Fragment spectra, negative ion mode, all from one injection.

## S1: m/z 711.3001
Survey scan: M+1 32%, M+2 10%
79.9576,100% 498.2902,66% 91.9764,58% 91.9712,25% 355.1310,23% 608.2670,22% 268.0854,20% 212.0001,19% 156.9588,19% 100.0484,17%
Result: Best formula C33H45FN10O3S2 as [M-H]-; not identified further. It comes off at 271 s. CE 53.
Peak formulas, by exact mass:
- 608.2670 C31H39FN7OS2-

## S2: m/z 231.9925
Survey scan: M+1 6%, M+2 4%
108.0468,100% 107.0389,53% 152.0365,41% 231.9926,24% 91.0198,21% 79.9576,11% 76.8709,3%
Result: Ion C7H6NO6S-, likely [M-H]- of C7H7NO6S; structure open. It comes off at 293 s. CE 53.
Ranked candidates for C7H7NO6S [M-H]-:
- Nc1cc(C(=O)O)ccc1OS(=O)(=O)O (in silico): 6%
- 3-amino-2-hydroxy-5-sulfobenzoic acid, Nc1cc(S(=O)(=O)O)cc(C(=O)O)c1O: 6%
- Nc1ccc(C(=O)O)cc1OS(=O)(=O)O (in silico): 6%
- none of these: 82%
Peak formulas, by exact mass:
- 107.0389 C6H5NO-•
- 108.0468 C6H6NO-
- 152.0365 C7H6NO3- (loss of SO3)
- 231.9926 C7H6NO6S- (precursor)

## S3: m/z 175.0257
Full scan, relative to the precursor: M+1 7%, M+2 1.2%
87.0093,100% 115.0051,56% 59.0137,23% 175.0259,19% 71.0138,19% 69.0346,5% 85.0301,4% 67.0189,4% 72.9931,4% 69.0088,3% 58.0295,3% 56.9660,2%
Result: Ion formula C6H7O6-; adduct and structure open. It comes off at 303 s. CE 53.
Peak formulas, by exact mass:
- 59.0137 C2H3O2-
- 69.0346 C4H5O-
- 71.0138 C3H3O2-
- 85.0301 C4H5O2- (loss of C2H2O4)
- 87.0093 C3H3O3- (loss of C3H4O3)
- 175.0259 C6H7O6- (precursor)

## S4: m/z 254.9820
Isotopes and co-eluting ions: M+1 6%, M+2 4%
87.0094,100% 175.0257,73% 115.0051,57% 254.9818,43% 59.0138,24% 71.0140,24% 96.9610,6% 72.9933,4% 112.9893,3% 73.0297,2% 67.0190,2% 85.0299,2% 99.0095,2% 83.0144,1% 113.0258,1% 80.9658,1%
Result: Ion C6H7O9S-, likely [M-H]- of C6H8O9S; structure open. It comes off at 307 s. CE 53.
Ranked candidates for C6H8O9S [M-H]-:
- ascorbic acid 2-sulfate, O=C1OC(C(O)CO)C(O)=C1OS(=O)(=O)O: 43%
- Ascorbic acid 3-sulfate, O=C1OC(C(O)CO)C(OS(=O)(=O)O)=C1O: 20%
- none of these: 37%
Peak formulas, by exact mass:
- 59.0138 C2H3O2-
- 71.0140 C3H3O2-
- 72.9933 C2HO3-
- 87.0094 C3H3O3-
- 96.9610 HO4S-
- 175.0257 C6H7O6- (loss of SO3)
- 254.9818 C6H7O9S- (precursor)

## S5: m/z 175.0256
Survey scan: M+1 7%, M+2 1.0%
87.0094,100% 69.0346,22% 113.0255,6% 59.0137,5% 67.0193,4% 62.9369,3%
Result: Ion formula C6H7O6-; adduct and structure open. It comes off at 326 s. CE 53.
Peak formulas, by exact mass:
- 59.0137 C2H3O2-
- 69.0346 C4H5O-
- 87.0094 C3H3O3- (loss of C3H4O3)
- 113.0255 C5H5O3- (loss of CH2O3)

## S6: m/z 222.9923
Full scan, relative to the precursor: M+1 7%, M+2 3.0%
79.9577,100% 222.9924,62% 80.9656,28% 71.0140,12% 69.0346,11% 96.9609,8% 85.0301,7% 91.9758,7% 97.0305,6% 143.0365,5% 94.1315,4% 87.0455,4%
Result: Ion C6H7O7S-, likely [M-H]- of C6H8O7S; structure open. It comes off at 343 s. CE 53.
Peak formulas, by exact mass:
- 69.0346 C4H5O-
- 71.0140 C3H3O2-
- 80.9656 HO3S-
- 85.0301 C4H5O2-
- 96.9609 HO4S-
- 97.0305 C5H5O2-
- 222.9924 C6H7O7S- (precursor)

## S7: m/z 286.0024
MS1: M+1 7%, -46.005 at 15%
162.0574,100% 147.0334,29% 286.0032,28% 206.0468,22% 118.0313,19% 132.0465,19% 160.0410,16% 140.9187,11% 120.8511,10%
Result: Ion formula C10H8NO7S-; adduct and structure open. It comes off at 370 s. CE 53.
Peak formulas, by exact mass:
- 132.0465 C8H6NO-
- 147.0334 C8H5NO2-•
- 160.0410 C9H6NO2-
- 162.0574 C9H8NO2-
- 206.0468 C10H8NO4- (loss of SO3)
- 286.0032 C10H8NO7S- (precursor)

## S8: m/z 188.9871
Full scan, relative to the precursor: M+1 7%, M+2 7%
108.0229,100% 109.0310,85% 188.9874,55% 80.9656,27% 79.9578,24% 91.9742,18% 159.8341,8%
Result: Ion formula C6H5O5S-; adduct and structure open. Likely class: Benzene and substituted derivatives. It comes off at 379 s. CE 53.
Peak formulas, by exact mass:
- 80.9656 HO3S-
- 108.0229 C6H4O2-•
- 188.9874 C6H5O5S- (precursor)

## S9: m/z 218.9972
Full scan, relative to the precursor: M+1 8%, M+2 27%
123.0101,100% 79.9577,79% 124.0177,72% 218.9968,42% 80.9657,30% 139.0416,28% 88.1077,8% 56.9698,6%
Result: Ion C7H7O6S-, likely [M-H]- of C7H8O6S; structure open. It comes off at 393 s. CE 53.
Ranked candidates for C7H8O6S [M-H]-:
- (4-hydroxy-2-methoxyphenyl) hydrogen sulfate, COc1cc(O)ccc1OS(=O)(=O)O: 14%
- COc1cc(OS(=O)(=O)O)ccc1O (in silico): 9%
- none of these: 77%
Peak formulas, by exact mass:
- 80.9657 HO3S-
- 124.0177 C6H4O3-•
- 218.9968 C7H7O6S- (precursor)

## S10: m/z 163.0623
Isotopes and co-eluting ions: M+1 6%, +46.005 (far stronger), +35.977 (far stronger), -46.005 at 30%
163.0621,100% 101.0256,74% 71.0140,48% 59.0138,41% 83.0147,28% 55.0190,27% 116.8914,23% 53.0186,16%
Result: Ion formula C6H11O5-; adduct and structure open. It comes off at 397 s. CE 53.
Peak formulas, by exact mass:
- 55.0190 C3H3O-
- 59.0138 C2H3O2-
- 71.0140 C3H3O2- (loss of C3H8O3)
- 83.0147 C4H3O2- (loss of C2H8O3)
- 101.0256 C4H5O3- (loss of C2H6O2)
- 163.0621 C6H11O5- (precursor)

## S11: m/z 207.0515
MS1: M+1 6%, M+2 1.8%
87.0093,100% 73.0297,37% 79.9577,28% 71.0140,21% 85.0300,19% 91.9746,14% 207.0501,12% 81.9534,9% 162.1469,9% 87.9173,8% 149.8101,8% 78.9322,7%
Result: Ion formula C7H11O7-; adduct and structure open. It comes off at 458 s. CE 53.
Peak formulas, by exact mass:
- 71.0140 C3H3O2-
- 73.0297 C3H5O2-
- 85.0300 C4H5O2-
- 87.0093 C3H3O3-
- 207.0501 C7H11O7- (precursor)

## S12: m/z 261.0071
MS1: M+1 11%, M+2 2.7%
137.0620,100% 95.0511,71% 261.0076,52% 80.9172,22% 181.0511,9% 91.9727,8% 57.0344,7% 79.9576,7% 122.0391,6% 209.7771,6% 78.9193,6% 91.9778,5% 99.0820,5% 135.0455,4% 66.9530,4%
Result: Ion C9H9O7S-, likely [M-H]- of C9H10O7S; structure open. It comes off at 465 s. CE 53.
Ranked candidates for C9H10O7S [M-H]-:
- 3-(3-hydroxy-5-sulfooxyphenyl)propanoic acid, O=C(O)CCc1cc(O)cc(OS(=O)(=O)O)c1: 17%
- none of these: 83%
Peak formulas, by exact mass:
- 57.0344 C3H5O-
- 95.0511 C6H7O-
- 135.0455 C8H7O2-
- 137.0620 C8H9O2-
- 181.0511 C9H9O4- (loss of SO3)
- 261.0076 C9H9O7S- (precursor)

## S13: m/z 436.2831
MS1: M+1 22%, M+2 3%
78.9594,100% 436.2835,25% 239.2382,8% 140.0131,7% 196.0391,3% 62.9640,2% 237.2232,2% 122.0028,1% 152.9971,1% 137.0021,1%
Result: Ion C21H43NO6P-, likely [M-H]- of C21H44NO6P; structure open. It comes off at 475 s. CE 53.
Peak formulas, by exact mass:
- 78.9594 O3P-
- 140.0131 C2H7NO4P-
- 239.2382 C16H31O-
- 436.2835 C21H43NO6P- (precursor)

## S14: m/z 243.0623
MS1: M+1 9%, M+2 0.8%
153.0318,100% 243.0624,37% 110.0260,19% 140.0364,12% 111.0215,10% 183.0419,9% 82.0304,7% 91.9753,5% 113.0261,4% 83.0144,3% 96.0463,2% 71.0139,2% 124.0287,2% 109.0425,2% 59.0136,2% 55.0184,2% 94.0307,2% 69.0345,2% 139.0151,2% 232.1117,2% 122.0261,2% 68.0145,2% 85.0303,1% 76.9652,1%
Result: Best structure, with high confidence: Pseudouridine, O=c1[nH]cc(C2OC(CO)C(O)C2O)c(=O)[nH]1 (C9H12N2O6, [M-H]-). Likely class: Nucleoside and nucleotide analogues. It comes off at 482 s. CE 53.
Ranked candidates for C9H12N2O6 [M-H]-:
- Pseudouridine, O=c1[nH]cc(C2OC(CO)C(O)C2O)c(=O)[nH]1: 93%
- none of these: 7%
Peak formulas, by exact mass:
- 82.0304 C4H4NO-
- 110.0260 C5H4NO2-
- 140.0364 C6H6NO3-
- 153.0318 C6H5N2O3- (loss of C3H6O3)
- 183.0419 C7H7N2O4- (loss of C2H4O2)
- 243.0624 C9H11N2O6- (precursor)

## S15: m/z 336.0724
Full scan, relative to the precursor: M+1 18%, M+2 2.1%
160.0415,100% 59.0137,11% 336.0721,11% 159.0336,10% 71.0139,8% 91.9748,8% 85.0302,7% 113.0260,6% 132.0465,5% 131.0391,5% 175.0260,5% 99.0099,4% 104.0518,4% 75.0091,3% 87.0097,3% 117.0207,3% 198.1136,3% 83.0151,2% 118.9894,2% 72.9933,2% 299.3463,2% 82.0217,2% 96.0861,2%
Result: Ion C15H14NO8-, likely [M-H]- of C15H15NO8; structure open. Likely class: Organooxygen compounds. It comes off at 485 s. CE 53.
Peak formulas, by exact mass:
- 59.0137 C2H3O2-
- 71.0139 C3H3O2-
- 85.0302 C4H5O2-
- 99.0099 C4H3O3-
- 104.0518 C7H6N-
- 132.0465 C8H6NO-
- 160.0415 C9H6NO2-
- 175.0260 C6H7O6-
- 336.0721 C15H14NO8- (precursor)

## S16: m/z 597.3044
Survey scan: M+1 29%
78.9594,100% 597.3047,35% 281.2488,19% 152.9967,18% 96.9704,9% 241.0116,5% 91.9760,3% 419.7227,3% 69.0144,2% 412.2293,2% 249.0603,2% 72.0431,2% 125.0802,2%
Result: LPI 18:1, C27H51O12P, [M-H]-; lysophosphatidylinositol by its class-specific fragments. It comes off at 485 s. CE 53.
Peak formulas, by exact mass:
- 78.9594 O3P-
- 96.9704 H2O4P-
- 152.9967 C3H6O5P-
- 241.0116 C6H10O8P-
- 281.2488 C18H33O2-
- 597.3047 C27H50O12P- (precursor)

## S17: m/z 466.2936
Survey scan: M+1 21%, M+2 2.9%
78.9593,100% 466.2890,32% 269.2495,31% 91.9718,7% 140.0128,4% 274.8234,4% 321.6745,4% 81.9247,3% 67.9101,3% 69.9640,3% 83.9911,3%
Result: [M-H]- of LPE 17:0, C22H46NO7P (rule-based lipid annotation). It comes off at 486 s. CE 53.
Peak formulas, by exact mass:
- 78.9593 O3P-
- 140.0128 C2H7NO4P-
- 269.2495 C17H33O2-

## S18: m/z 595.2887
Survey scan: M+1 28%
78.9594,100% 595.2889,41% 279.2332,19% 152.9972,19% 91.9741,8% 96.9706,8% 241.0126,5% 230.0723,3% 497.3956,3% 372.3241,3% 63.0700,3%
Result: Level 3: LPI 18:2 | C27H49O12P | [M-H]-. It comes off at 486 s. CE 53.
Peak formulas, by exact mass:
- 78.9594 O3P-
- 96.9706 H2O4P-
- 152.9972 C3H6O5P-
- 241.0126 C6H10O8P-
- 279.2332 C18H31O2-
- 595.2889 C27H48O12P- (precursor)

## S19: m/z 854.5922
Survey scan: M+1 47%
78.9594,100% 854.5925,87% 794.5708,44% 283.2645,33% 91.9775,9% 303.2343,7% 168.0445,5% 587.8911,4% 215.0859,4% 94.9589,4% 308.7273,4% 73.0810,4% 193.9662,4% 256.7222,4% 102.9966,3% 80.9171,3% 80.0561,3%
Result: phosphatidylcholine; PC 18:0_20:4; C46H84NO8P; [M+HCOO]-. Double-bond positions are not determined. It comes off at 492 s. CE 53.
Peak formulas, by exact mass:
- 78.9594 O3P-
- 168.0445 C4H11NO4P-
- 283.2645 C18H35O2-
- 303.2343 C20H31O2-
- 794.5708 C45H81NO8P- (loss of C2H4O2)
- 854.5925 C47H85NO10P- (precursor)

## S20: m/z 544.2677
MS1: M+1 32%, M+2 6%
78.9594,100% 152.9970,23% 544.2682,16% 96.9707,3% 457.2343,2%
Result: Ion C26H43NO9P-, likely [M-H]- of C26H44NO9P; structure open. It comes off at 502 s. CE 53.
Peak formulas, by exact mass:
- 78.9594 O3P-
- 152.9970 C3H6O5P-
- 544.2682 C26H43NO9P- (precursor)

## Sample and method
Source: Rattus norvegicus
Mass spectrometer: Thermo Q Exactive Orbitrap
Study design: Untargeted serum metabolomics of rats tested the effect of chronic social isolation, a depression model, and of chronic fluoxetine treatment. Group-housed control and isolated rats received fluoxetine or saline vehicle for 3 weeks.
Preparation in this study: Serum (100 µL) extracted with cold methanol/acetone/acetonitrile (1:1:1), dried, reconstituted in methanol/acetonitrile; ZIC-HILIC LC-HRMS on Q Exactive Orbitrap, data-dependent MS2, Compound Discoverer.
Time: 3 weeks treatment
Treatment: vehicle (saline)
Material: serum
Health: control (group housed)
Project: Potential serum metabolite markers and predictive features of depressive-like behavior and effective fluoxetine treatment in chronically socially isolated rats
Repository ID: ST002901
